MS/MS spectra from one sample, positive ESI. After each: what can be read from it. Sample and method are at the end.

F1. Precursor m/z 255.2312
medium (10-30%): 163.1484 85.1014 [C6H13+] 139.1117 [C9H15O+] 125.0962 [C8H13O+] 237.2213 [C16H29O+]
strong (>30%): 57.0704 [C4H9+] 69.0703 [C5H9+] 83.0857 [C6H11+] 71.0859 [C5H11+] 212.2374 81.0701 [C6H9+] 97.1013 [C7H13+] 95.0856 [C7H11+] 135.1169 [C10H15+] 219.2112 [C16H27+] 149.1327 121.1012 [C9H13+] 109.1013 [C8H13+] 55.0548 [C4H7+] 107.0856 [C8H11+] 93.0700 [C7H9+] 97.0649 [C6H9O+]
Result: The ion is C16H31O2+. Likely class: Fatty Acyls. It comes off at 250 s.

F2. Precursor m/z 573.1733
weak (<10%): 133.0859 [C6H13O3+] 73.0287 [C3H5O2+] 71.0859 [C5H11+] 121.0648 [C8H9O+] 80.0546 87.0442 [C4H7O2+] 57.0704 [C4H9+] 102.0676 85.1013 [C6H13+] 381.0929 [C19H18NaO7+] 177.1123 [C8H17O4+] 149.0599 [C9H9O2+] 451.1353 [C23H24NaO8+] 165.0905 [C10H13O2+] 93.0700 [C7H9+] 58.0418 124.0806 73.0651 [C4H9O+] 227.1275 [C12H19O4+]
medium (10-30%): 89.0598 [C4H9O2+] 233.0785 [C11H14NaO4+]
strong (>30%): 573.1735 [C30H30NaO10+ (precursor)]
Result: C30H30NaO10+; most likely C30H30O10 as [M+Na]+. No structure assigned. Another ion of the same compound would help confirm this. It comes off at 252 s.

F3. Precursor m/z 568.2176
weak (<10%): 150.0630
medium (10-30%): 193.0858 [C11H13O3+] 105.0335 [C7H5O+]
strong (>30%): 149.0597 [C9H9O2+]
Result: C30H34NO10+; most likely C30H30O10 as [M+NH4]+. No structure assigned. It comes off at 253 s.
Ranked candidates for C30H30O10 [M+NH4]+: 0.19 O=C(OCCOCCOC(=O)c1ccccc1C(=O)OCCOCCOC(=O)c1ccccc1)c1ccccc1 (in silico); 0.81 none of these

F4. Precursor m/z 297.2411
medium (10-30%): 55.0548 [C4H7+] 183.1384 [C11H19O2+]
strong (>30%): 81.0701 [C6H9+] 57.0704 [C4H9+] 95.0856 [C7H11+] 71.0859 [C5H11+] 121.1013 [C9H13+] 83.0858 [C6H11+] 69.0703 [C5H9+] 97.1013 [C7H13+] 109.1013 [C8H13+] 279.2318 [C18H31O2+] 67.0546 [C5H7+] 107.0856 [C8H11+] 135.1169 [C10H15+] 93.0700 [C7H9+] 125.0962 [C8H13O+] 219.2111 [C16H27+] 123.1170 [C9H15+] 127.1119 [C8H15O+] 237.2212 [C16H29O+] 139.1119 [C9H15O+]
Result: The ion is C18H33O3+. It comes off at 250 s.

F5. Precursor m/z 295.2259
strong (>30%): 277.2158 [C18H29O2+] 71.0859 [C5H11+] 57.0704 [C4H9+] 69.0702 [C5H9+] 81.0701 [C6H9+] 95.0856 [C7H11+] 83.0857 [C6H11+] 93.0700 [C7H9+] 107.0856 [C8H11+] 121.1012 [C9H13+] 295.2252 [C18H31O3+ (precursor)] 135.1169 [C10H15+] 67.0546 [C5H7+] 105.0336 [C7H5O+] 149.1326 [C11H17+] 97.1012 [C7H13+] 219.2109 [C16H27+] 109.1014 [C8H13+] 237.2215 [C16H29O+] 133.1012 [C10H13+] 119.0856 [C9H11+] 125.0963 [C8H13O+]
Result: The ion is C18H31O3+. It comes off at 251 s.
Ranked candidates for C18H32O4 [M+H-H2O]+: 0.04 CCCCCC(O)OC=CC=CCCCCCCCC(=O)O; 0.96 none of these

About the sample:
Species: Homo sapiens
Mass spectrometer: Q Exactive
Run details: extract: ethanol-water (9:1); method: C18 reverse phase, positive ESI, Q Exactive; time: day 5; material: oral cavity swab
Repository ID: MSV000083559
